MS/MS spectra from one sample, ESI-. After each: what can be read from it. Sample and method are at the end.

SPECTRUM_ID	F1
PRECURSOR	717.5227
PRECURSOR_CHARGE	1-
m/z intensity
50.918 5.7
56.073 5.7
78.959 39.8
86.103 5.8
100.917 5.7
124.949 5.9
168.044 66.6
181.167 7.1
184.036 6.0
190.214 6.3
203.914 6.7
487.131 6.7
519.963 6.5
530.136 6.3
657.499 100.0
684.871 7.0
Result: Level 3: SM 32:2;O2 | C37H73N2O6P | [M+HCOO]-. Sum composition; the individual chains are not resolved. It comes off at 875 s. Energy setting: 30.
Assigned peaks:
  78.959 = O3P-
  168.044 = C4H11NO4P-
  657.499 = C36H70N2O6P-

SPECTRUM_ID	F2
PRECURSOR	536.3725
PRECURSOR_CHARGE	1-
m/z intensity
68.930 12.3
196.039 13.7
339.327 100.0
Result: [M-H]- of LPE 22:0, C27H56NO7P (rule-based lipid annotation). It comes off at 880 s. Energy setting: 30.
Assigned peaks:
  196.039 = C5H11NO5P-
  339.327 = C22H43O2-

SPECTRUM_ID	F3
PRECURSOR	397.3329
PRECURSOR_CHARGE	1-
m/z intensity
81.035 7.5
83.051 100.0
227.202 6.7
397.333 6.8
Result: Ion formula C24H45O4-; adduct and structure open. Class: Fatty Acyls. It comes off at 919 s. Energy setting: 30.
Assigned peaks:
  81.035 = C5H5O-
  83.051 = C5H7O-
  227.202 = C14H27O2-
  397.333 = C24H45O4- precursor

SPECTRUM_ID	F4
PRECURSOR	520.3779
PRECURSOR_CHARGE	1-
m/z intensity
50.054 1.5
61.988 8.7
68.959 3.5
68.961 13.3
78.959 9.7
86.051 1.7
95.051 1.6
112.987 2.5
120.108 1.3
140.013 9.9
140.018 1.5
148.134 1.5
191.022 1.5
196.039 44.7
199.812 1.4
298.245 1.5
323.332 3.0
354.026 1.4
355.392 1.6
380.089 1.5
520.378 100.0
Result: Ion formula C27H55NO6P-; adduct and structure open. Class: Glycerophospholipids. It comes off at 928 s. Energy setting: 30.
Assigned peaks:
  78.959 = O3P-
  140.013 = C2H7NO4P-
  196.039 = C5H11NO5P-
  323.332 = C22H43O-
  520.378 = C27H55NO6P- precursor

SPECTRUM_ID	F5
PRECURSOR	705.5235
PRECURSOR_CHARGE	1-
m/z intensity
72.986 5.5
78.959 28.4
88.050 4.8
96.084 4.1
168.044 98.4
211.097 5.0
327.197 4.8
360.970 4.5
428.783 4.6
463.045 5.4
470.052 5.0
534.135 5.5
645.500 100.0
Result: Lipid SM 31:1;O2 (C36H73N2O6P, [M+HCOO]-); chains and positions are not fixed. It comes off at 932 s. Energy setting: 30.
Assigned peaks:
  78.959 = O3P-
  168.044 = C4H11NO4P-
  211.097 = C11H15O4-
  327.197 = C21H27O3-
  645.500 = C35H70N2O6P-

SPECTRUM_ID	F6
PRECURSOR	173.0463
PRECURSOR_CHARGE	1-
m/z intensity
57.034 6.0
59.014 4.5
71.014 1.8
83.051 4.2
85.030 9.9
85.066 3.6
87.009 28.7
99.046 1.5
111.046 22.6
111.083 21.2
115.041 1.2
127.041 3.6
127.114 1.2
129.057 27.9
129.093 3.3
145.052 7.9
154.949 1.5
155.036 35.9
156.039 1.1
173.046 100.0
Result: Ion formula C7H9O5-; adduct and structure open. It comes off at 937 s. Energy setting: 30.
Assigned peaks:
  57.034 = C3H5O-
  59.014 = C2H3O2-
  71.014 = C3H3O2-
  83.051 = C5H7O-
  85.030 = C4H5O2-
  85.066 = C5H9O-
  87.009 = C3H3O3-
  99.046 = C5H7O2-
  111.046 = C6H7O2-
  127.041 = C6H7O3-
  129.057 = C6H9O3-
  145.052 = C6H9O4-
  155.036 = C7H7O4-
  173.046 = C7H9O5- precursor

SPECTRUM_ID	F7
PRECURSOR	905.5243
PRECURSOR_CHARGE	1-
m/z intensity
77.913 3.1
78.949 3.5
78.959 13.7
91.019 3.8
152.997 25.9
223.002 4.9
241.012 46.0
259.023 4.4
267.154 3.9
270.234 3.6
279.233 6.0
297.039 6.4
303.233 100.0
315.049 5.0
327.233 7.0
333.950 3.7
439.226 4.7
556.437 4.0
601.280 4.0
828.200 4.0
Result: Likely formula C49H79O13P ([M-H]-, ion C49H78O13P-). Class: Glycerophospholipids. It comes off at 938 s. Energy setting: 30.
Assigned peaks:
  78.959 = O3P-
  152.997 = C3H6O5P-
  223.002 = C6H8O7P-
  241.012 = C6H10O8P-
  259.023 = C6H12O9P-
  279.233 = C18H31O2-
  297.039 = C9H14O9P-
  303.233 = C20H31O2-
  315.049 = C9H16O10P-
  327.233 = C22H31O2-
  439.226 = C23H36O6P-

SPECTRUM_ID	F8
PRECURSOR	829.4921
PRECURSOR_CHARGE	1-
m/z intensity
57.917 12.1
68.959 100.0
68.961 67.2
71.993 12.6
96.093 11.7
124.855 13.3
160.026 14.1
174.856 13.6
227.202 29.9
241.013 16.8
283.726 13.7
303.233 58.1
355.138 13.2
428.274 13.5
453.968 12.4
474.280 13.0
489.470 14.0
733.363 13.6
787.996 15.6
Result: PI 14:0_20:4, C43H75O13P, [M-H]-; phosphatidylinositol by its class-specific fragments. It comes off at 941 s. Energy setting: 30.
Assigned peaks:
  227.202 = C14H27O2-
  241.013 = C6H10O8P-
  303.233 = C20H31O2-
  428.274 = C30H36O2-•
  489.470 = C33H61O2-

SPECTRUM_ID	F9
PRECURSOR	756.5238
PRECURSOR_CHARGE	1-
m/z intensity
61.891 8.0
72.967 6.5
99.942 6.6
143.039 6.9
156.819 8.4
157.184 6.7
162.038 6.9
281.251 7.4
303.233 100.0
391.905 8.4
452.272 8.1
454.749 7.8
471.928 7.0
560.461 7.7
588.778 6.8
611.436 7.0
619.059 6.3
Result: Not annotated. It comes off at 944 s. Energy setting: 30.

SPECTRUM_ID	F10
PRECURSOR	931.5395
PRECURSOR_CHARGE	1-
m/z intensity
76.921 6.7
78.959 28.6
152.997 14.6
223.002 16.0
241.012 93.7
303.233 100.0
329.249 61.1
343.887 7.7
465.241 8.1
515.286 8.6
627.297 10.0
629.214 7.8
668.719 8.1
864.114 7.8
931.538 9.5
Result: Head-group and chain ions give phosphatidylinositol: PI 20:4_22:5, C51H81O13P, [M-H]-. It comes off at 944 s. Energy setting: 30.
Assigned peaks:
  78.959 = O3P-
  152.997 = C3H6O5P-
  223.002 = C6H8O7P-
  241.012 = C6H10O8P-
  303.233 = C20H31O2-
  329.249 = C22H33O2-
  465.241 = C25H38O6P-
  515.286 = C26H43O10-
  627.297 = C31H48O11P-
  931.538 = C51H80O13P- precursor

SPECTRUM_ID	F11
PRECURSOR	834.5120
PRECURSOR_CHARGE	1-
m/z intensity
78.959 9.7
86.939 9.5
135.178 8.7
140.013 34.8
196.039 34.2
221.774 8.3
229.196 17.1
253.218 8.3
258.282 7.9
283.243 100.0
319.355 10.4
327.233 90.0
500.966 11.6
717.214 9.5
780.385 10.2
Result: Head-group and chain ions give phosphatidylethanolamine: PE 22:6_22:6, C49H74NO8P, [M-H]-. Double-bond positions are not determined. It comes off at 952 s. Energy setting: 30.
Assigned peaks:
  78.959 = O3P-
  196.039 = C5H11NO5P-
  229.196 = C17H25-
  253.218 = C16H29O2-
  283.243 = C21H31-
  327.233 = C22H31O2-

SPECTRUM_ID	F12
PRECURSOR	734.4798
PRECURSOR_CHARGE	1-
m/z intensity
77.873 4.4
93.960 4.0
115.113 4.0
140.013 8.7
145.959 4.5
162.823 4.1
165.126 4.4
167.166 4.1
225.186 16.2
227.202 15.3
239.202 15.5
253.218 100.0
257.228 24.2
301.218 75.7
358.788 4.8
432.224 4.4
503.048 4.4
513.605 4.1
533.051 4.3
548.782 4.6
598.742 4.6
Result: Fragments are those of a phosphatidylethanolamine. Mass fits PE 16:1_20:5, C41H70NO8P, as [M-H]-. It comes off at 952 s. Energy setting: 30.
Assigned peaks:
  140.013 = C2H7NO4P-
  225.186 = C14H25O2-
  227.202 = C14H27O2-
  239.202 = C15H27O2-
  253.218 = C16H29O2-
  257.228 = C19H29-
  301.218 = C20H29O2-

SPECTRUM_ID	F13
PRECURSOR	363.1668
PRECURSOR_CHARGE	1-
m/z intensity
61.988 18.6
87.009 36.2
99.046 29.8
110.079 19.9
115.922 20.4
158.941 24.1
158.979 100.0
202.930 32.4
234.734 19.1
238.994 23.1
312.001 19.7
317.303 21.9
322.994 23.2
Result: No confident match or formula. It comes off at 955 s. Energy setting: 30.

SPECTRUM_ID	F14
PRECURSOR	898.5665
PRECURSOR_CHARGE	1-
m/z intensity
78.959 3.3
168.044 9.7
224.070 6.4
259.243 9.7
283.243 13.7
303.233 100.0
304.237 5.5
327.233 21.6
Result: Likely formula C50H80NO8P ([M+HCOO]-, ion C51H81NO10P-). Class: Glycerophospholipids. It comes off at 960 s. Energy setting: 30.
Assigned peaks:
  168.044 = C4H11NO4P-
  224.070 = C7H15NO5P-
  259.243 = C19H31-
  283.243 = C21H31-
  303.233 = C20H31O2-
  327.233 = C22H31O2-

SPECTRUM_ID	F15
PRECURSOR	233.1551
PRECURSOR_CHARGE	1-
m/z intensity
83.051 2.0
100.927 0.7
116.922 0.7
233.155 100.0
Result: Ion formula C15H21O2-; adduct and structure open. It comes off at 963 s. Energy setting: 30.
Assigned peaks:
  83.051 = C5H7O-
  233.155 = C15H21O2- precursor

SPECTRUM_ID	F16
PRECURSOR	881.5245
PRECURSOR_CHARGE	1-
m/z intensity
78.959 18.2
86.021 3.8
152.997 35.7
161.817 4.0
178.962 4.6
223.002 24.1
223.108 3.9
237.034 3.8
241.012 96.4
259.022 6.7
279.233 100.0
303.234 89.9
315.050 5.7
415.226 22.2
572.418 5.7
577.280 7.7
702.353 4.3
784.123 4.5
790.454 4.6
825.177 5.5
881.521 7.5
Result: Likely formula C47H79O13P ([M-H]-, ion C47H78O13P-). It comes off at 966 s. Energy setting: 30.
Assigned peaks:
  78.959 = O3P-
  152.997 = C3H6O5P-
  223.002 = C6H8O7P-
  241.012 = C6H10O8P-
  259.022 = C6H12O9P-
  279.233 = C18H31O2-
  303.234 = C20H31O2-
  315.050 = C9H16O10P-
  415.226 = C21H36O6P-
  577.280 = C27H46O11P-
  881.521 = C47H78O13P- precursor

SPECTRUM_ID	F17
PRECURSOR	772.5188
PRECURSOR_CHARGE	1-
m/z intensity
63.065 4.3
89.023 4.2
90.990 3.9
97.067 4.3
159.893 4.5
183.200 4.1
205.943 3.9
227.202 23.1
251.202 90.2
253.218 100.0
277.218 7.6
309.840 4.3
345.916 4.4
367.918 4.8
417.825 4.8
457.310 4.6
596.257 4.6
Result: Likely formula C40H74NO8P ([M+HCOO]-, ion C41H75NO10P-). Class: Glycerophospholipids. It comes off at 970 s. Energy setting: 30.
Assigned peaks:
  227.202 = C14H27O2-
  251.202 = C16H27O2-
  253.218 = C16H29O2-
  277.218 = C18H29O2-
  457.310 = C25H46O5P-

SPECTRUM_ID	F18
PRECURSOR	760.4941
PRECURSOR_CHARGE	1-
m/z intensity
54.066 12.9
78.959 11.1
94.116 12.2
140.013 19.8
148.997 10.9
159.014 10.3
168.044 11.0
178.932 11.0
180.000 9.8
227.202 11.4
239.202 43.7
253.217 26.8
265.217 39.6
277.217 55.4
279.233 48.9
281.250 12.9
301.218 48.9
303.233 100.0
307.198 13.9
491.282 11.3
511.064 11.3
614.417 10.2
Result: [M-H]- of PE 38:7, C43H72NO8P (rule-based lipid annotation). It comes off at 971 s. Energy setting: 30.
Assigned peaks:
  78.959 = O3P-
  140.013 = C2H7NO4P-
  168.044 = C4H11NO4P-
  227.202 = C14H27O2-
  239.202 = C15H27O2-
  253.217 = C16H29O2-
  265.217 = C17H29O2-
  277.217 = C18H29O2-
  279.233 = C18H31O2-
  281.250 = C18H33O2-
  301.218 = C20H29O2-
  303.233 = C20H31O2-
  491.282 = C27H42NO5P-•
  614.417 = C33H61NO7P-

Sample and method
Source: Homo sapiens
Instrument: Thermo Q Exactive Orbitrap
Study design: Untargeted lipidomics of MiaPaCa-2 pancreatic cancer cells compared between control and cystine limitation stress adapted (CLSA) cells. The study asks how chronic cystine limitation reprograms lipid metabolism.
Preparation in this study: Cells scraped, lipids extracted with methanol/MTBE/water, upper phase dried; reversed-phase C18 LC on Thermo Q Exactive Orbitrap with positive/negative polarity switching.
Extract: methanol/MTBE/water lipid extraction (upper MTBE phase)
Material: pancreatic cancer cells
Strain: MiaPaCa-2
Run details: chromatography: Reversed phase; Cadenza CD-C18 HPLC column (3.0 μm) 2.0 mm i.d. x 150 mm length (Imtakt, CD025)
Project: The effects of cystine limitation stress adaptation (CLSA) to lipidomics changes in pancreatic cancer cells
Accession: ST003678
